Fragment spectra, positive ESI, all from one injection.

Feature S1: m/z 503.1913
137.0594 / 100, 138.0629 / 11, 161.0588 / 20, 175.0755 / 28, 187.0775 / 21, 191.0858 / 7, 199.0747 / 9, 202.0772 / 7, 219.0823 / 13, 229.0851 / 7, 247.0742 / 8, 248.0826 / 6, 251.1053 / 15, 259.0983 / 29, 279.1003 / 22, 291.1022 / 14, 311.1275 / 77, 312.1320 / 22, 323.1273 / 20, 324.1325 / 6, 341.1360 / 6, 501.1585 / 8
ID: The ion is C26H31O10+. Likely class: 2-arylbenzofuran flavonoids. Confidence 1.00. RT = 2.3 min.
Peak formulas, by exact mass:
- 323.1273 C20H19O4+
- 311.1275 C19H19O4+
- 291.1022 C19H15O3+
- 279.1003 C18H15O3+
- 251.1053 C17H15O2+
- 247.0742 C17H11O2+
- 229.0851 C14H13O3+
- 199.0747 C13H11O2+
- 191.0858 C15H11+
- 175.0755 C11H11O2+
- 161.0588 C10H9O2+
- 137.0594 C8H9O2+

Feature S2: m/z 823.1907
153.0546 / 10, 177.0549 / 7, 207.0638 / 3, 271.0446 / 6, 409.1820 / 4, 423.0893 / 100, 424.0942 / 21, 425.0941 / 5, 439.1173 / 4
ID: The ion is C34H40NaO22+. Confidence 0.96. RT = 2.2 min.
Peak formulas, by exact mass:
- 423.0893 C17H20NaO11+
- 409.1820 C19H30NaO8+
- 271.0446 C11H11O8+
- 177.0549 C10H9O3+
- 153.0546 C8H9O3+

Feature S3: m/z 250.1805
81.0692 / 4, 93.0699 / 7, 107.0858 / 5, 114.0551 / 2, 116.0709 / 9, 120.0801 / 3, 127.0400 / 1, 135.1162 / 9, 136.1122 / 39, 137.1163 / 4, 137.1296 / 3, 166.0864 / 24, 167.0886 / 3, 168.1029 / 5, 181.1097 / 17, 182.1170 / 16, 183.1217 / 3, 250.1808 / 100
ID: Likely formula C15H23NO2 ([M+H]+, ion C15H24NO2+). Likely class: Carboxylic acids and derivatives. Confidence 0.97. RT = 2.5 min.
Peak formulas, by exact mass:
- 250.1808 C15H24NO2+ precursor
- 182.1170 C10H16NO2+
- 181.1097 C10H15NO2+•
- 166.0864 C9H12NO2+
- 136.1122 C9H14N+
- 135.1162 C10H15+
- 120.0801 C8H10N+
- 116.0709 C5H10NO2+
- 114.0551 C5H8NO2+
- 107.0858 C8H11+
- 93.0699 C7H9+
- 81.0692 C6H9+

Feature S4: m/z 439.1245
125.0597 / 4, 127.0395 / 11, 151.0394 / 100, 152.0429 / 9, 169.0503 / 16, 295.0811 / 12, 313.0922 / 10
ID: Likely formula C20H22O11 ([M+H]+, ion C20H23O11+). Likely class: Tannins. Confidence 1.00. RT = 2.0 min.
Possible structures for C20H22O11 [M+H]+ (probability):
- COc1cc(C(=O)OCC2OC(Oc3cc(O)cc(O)c3)C(O)C(O)C2O)ccc1O, p=0.24
- COc1cc(C(=O)OCC2OC(Oc3c(C)occc3=O)C(O)C(O)C2O)ccc1O (in silico), p=0.15
- not listed, p=0.61
Peak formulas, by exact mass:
- 313.0922 C14H17O8+
- 295.0811 C14H15O7+
- 169.0503 C8H9O4+
- 151.0394 C8H7O3+
- 127.0395 C6H7O3+

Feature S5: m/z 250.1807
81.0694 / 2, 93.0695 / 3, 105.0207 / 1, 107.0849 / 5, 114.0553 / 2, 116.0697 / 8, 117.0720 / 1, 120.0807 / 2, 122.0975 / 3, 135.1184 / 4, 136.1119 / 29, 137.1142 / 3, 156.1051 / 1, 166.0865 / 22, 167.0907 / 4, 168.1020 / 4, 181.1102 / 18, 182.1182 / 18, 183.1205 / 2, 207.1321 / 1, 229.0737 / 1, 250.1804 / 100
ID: Likely formula C15H23NO2 ([M+H]+, ion C15H24NO2+). Likely class: Carboxylic acids and derivatives. Confidence 0.97. RT = 2.7 min.
Peak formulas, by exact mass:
- 250.1804 C15H24NO2+ precursor
- 182.1182 C10H16NO2+
- 181.1102 C10H15NO2+•
- 168.1020 C9H14NO2+
- 166.0865 C9H12NO2+
- 136.1119 C9H14N+
- 120.0807 C8H10N+
- 116.0697 C5H10NO2+
- 114.0553 C5H8NO2+
- 107.0849 C8H11+
- 93.0695 C7H9+
- 81.0694 C6H9+

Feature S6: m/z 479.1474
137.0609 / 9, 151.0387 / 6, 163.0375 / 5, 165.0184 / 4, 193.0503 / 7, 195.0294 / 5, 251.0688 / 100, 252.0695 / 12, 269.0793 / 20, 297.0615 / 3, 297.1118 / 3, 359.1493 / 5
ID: The ion is C28H24NaO6+. Confidence 0.99. RT = 2.0 min.
Peak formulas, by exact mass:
- 195.0294 C9H7O5+
- 193.0503 C10H9O4+
- 151.0387 C8H7O3+

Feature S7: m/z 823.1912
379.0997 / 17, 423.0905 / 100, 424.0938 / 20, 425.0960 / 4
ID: The ion is C34H40NaO22+. Confidence 0.96. RT = 2.4 min.
Peak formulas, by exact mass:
- 379.0997 C16H20NaO9+

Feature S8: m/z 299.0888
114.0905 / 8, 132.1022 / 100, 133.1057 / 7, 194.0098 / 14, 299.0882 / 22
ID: Likely formula C13H18N2O2S2 ([M+H]+, ion C13H19N2O2S2+). Likely class: Benzothiazoles. Confidence 0.99. RT = 2.3 min.
Possible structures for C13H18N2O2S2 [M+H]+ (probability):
- OCCN(CCO)CCSc1nc2ccccc2s1 (in silico), p=0.21
- not listed, p=0.79
Peak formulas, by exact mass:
- 299.0882 C13H19N2O2S2+ precursor
- 194.0098 C9H8NS2+
- 132.1022 C6H14NO2+
- 114.0905 C6H12NO+

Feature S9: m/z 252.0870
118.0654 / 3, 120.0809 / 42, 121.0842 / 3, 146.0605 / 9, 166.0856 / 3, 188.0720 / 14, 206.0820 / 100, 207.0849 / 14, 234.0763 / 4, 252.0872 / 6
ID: The ion is C12H14NO5+. Likely class: Carboxylic acids and derivatives. Confidence 1.00. RT = 2.0 min.
Peak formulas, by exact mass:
- 252.0872 C12H14NO5+ precursor
- 234.0763 C12H12NO4+
- 206.0820 C11H12NO3+
- 146.0605 C9H8NO+
- 120.0809 C8H10N+

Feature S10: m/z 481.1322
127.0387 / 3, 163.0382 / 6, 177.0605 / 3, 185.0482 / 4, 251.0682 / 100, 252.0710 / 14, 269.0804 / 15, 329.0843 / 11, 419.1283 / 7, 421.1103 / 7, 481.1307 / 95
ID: Not annotated. RT = 2.6 min

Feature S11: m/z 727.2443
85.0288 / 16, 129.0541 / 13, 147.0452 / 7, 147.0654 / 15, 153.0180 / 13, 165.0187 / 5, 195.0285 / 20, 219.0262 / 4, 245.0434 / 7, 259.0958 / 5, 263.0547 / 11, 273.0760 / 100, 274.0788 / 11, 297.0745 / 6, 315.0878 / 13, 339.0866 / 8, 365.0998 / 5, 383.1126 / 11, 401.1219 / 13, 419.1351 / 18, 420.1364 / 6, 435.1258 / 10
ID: Likely formula C33H42O18 ([M+H]+, ion C33H43O18+). Likely class: Flavonoids. Confidence 0.98. RT = 2.5 min.
Possible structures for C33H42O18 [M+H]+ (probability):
- Naringin 6''-rhamnoside, CC1OC(OCC2OC(Oc3cc(O)c4c(c3)OC(c3ccc(O)cc3)CC4=O)C(OC3OC(C)C(O)C(O)C3O)C(O)C2O)C(O)C(O)C1O, p=0.16
- CC1OC(OC2C(OC3C(Oc4cc(O)c5c(c4)OC(c4ccc(O)cc4)CC5=O)OC(CO)C(O)C3O)OC(C)C(O)C2O)C(O)C(O)C1O (in silico), p=0.04
- not listed, p=0.80
Peak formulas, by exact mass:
- 419.1351 C21H23O9+
- 401.1219 C21H21O8+
- 383.1126 C21H19O7+
- 365.0998 C21H17O6+
- 339.0866 C19H15O6+
- 297.0745 C17H13O5+
- 273.0760 C15H13O5+
- 263.0547 C13H11O6+
- 259.0958 C15H15O4+
- 245.0434 C13H9O5+
- 195.0285 C9H7O5+
- 165.0187 C8H5O4+
- 153.0180 C7H5O4+
- 147.0654 C6H11O4+
- 129.0541 C6H9O3+
- 85.0288 C4H5O2+

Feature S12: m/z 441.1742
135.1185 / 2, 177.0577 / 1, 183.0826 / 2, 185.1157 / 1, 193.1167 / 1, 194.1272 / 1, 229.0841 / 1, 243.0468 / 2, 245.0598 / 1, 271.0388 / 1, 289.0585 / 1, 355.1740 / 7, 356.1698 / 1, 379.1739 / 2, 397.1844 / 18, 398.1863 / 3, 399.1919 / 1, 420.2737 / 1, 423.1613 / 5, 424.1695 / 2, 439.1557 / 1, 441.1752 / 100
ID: Likely formula C19H30O10 ([M+Na]+, ion C19H30NaO10+). Confidence 0.93. RT = 2.5 min.
Peak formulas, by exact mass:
- 441.1752 C19H30NaO10+ precursor
- 424.1695 C19H29NaO9+•
- 423.1613 C19H28NaO9+
- 397.1844 C18H30NaO8+
- 379.1739 C18H28NaO7+
- 243.0468 C8H12NaO7+
- 229.0841 C12H14NaO3+

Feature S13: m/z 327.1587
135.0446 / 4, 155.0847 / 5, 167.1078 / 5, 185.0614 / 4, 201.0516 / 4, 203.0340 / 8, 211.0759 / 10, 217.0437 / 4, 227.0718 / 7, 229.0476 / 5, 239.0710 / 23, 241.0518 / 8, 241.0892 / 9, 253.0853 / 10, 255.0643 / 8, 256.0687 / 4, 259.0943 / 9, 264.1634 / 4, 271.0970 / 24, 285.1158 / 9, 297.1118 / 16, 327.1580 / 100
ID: Likely formula C20H22O4 ([M+H]+, ion C20H23O4+). Confidence 0.95. RT = 2.0 min.
Possible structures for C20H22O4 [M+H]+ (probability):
- Dentatin, C=CC(C)(C)c1c2c(c(OC)c3ccc(=O)oc13)C=CC(C)(C)O2, p=0.29
- C=CC(C)(C)c1c(OC)c2c(c3ccc(=O)oc13)OC(C)(C)C=C2, p=0.17
- not listed, p=0.54
Peak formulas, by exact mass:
- 327.1580 C20H23O4+ precursor
- 297.1118 C18H17O4+
- 271.0970 C16H15O4+
- 255.0643 C15H11O4+
- 253.0853 C16H13O3+
- 239.0710 C15H11O3+
- 211.0759 C14H11O2+
- 203.0340 C11H7O4+
- 155.0847 C12H11+
- 135.0446 C8H7O2+

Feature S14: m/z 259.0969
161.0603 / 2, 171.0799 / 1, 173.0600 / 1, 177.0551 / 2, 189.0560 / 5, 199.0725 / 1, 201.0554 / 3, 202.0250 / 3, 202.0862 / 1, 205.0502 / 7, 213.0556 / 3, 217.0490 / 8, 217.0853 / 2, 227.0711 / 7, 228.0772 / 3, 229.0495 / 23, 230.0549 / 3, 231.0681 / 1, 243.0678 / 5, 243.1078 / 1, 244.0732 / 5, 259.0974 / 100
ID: The ion is C15H15O4+. Likely class: Coumarins and derivatives. Confidence 1.00. RT = 2.7 min.
Peak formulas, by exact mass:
- 259.0974 C15H15O4+ precursor
- 244.0732 C14H12O4+•
- 229.0495 C13H9O4+
- 227.0711 C14H11O3+
- 217.0853 C13H13O3+
- 217.0490 C12H9O4+
- 205.0502 C11H9O4+
- 202.0250 C11H6O4+•
- 201.0554 C12H9O3+
- 177.0551 C10H9O3+
- 173.0600 C11H9O2+
- 171.0799 C12H11O+
- 161.0603 C10H9O2+

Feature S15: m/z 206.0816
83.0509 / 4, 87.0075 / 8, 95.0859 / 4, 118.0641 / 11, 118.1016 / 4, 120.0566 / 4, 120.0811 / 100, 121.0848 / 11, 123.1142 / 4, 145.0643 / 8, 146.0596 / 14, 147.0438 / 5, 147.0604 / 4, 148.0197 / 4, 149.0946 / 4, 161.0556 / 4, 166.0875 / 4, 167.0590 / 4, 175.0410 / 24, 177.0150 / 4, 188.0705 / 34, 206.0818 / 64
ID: The ion is C11H12NO3+. May be an in-source fragment. Confidence 1.00. RT = 2.0 min.
Peak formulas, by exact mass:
- 206.0818 C11H12NO3+ precursor
- 188.0705 C11H10NO2+
- 147.0438 C9H7O2+
- 146.0596 C9H8NO+
- 145.0643 C10H9O+
- 120.0811 C8H10N+
- 118.0641 C8H8N+
- 87.0075 C3H3O3+

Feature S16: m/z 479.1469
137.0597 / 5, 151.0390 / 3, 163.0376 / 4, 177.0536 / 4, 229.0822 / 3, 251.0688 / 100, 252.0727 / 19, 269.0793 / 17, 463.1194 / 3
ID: The ion is C28H24NaO6+. Likely class: Coumarins and derivatives. Confidence 0.99. RT = 2.0 min.
Peak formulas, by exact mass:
- 137.0597 C8H9O2+

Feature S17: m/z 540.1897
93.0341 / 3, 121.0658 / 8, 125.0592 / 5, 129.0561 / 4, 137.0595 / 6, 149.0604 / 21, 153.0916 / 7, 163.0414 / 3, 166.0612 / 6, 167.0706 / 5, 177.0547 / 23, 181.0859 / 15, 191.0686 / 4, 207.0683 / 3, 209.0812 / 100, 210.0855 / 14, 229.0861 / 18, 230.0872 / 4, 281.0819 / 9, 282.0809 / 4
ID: Unassigned. RT = 2.2 min

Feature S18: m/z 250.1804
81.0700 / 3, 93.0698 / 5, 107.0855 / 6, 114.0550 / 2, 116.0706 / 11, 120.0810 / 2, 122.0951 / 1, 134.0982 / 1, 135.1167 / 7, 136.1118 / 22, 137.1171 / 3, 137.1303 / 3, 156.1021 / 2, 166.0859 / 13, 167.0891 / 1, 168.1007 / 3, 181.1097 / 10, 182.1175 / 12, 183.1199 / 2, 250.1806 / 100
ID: Likely formula C15H23NO2 ([M+H]+, ion C15H24NO2+). Likely class: Carboxylic acids and derivatives. Confidence 0.97. RT = 2.6 min.
Peak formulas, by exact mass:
- 250.1806 C15H24NO2+ precursor
- 182.1175 C10H16NO2+
- 181.1097 C10H15NO2+•
- 166.0859 C9H12NO2+
- 156.1021 C8H14NO2+
- 136.1118 C9H14N+
- 135.1167 C10H15+
- 120.0810 C8H10N+
- 116.0706 C5H10NO2+
- 114.0550 C5H8NO2+
- 107.0855 C8H11+
- 93.0698 C7H9+
- 81.0700 C6H9+

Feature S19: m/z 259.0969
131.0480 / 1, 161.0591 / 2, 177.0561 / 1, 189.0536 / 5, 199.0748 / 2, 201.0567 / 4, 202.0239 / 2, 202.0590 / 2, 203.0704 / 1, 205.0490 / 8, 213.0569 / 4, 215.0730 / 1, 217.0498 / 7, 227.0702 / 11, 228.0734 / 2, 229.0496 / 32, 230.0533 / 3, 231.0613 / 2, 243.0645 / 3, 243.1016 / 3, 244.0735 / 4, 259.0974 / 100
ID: The ion is C15H15O4+. Likely class: Coumarins and derivatives. Confidence 1.00. RT = 2.7 min.
Peak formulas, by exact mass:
- 259.0974 C15H15O4+ precursor
- 244.0735 C14H12O4+•
- 243.0645 C14H11O4+
- 229.0496 C13H9O4+
- 227.0702 C14H11O3+
- 217.0498 C12H9O4+
- 205.0490 C11H9O4+
- 199.0748 C13H11O2+
- 189.0536 C11H9O3+
- 161.0591 C10H9O2+
- 131.0480 C9H7O+

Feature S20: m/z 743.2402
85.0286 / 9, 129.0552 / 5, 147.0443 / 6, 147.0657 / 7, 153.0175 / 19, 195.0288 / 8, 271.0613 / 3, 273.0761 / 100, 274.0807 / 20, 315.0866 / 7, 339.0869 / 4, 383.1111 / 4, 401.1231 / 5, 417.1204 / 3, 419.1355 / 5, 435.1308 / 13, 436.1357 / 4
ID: Likely formula C33H42O19 ([M+H]+, ion C33H43O19+). Confidence 0.98. RT = 1.9 min.
Peak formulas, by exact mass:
- 401.1231 C21H21O8+
- 339.0869 C19H15O6+
- 315.0866 C17H15O6+
- 273.0761 C15H13O5+
- 195.0288 C9H7O5+
- 153.0175 C7H5O4+
- 147.0657 C6H11O4+
- 147.0443 C9H7O2+
- 129.0552 C6H9O3+
- 85.0286 C4H5O2+

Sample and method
Species: Citrus sinensis
MS platform: maXis 4G
Preparation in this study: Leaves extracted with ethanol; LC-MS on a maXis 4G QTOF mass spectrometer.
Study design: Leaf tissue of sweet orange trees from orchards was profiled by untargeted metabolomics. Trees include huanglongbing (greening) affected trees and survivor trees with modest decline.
Material: leaf
Method: maXis 4G LC-MS
Extract: ethanol
Data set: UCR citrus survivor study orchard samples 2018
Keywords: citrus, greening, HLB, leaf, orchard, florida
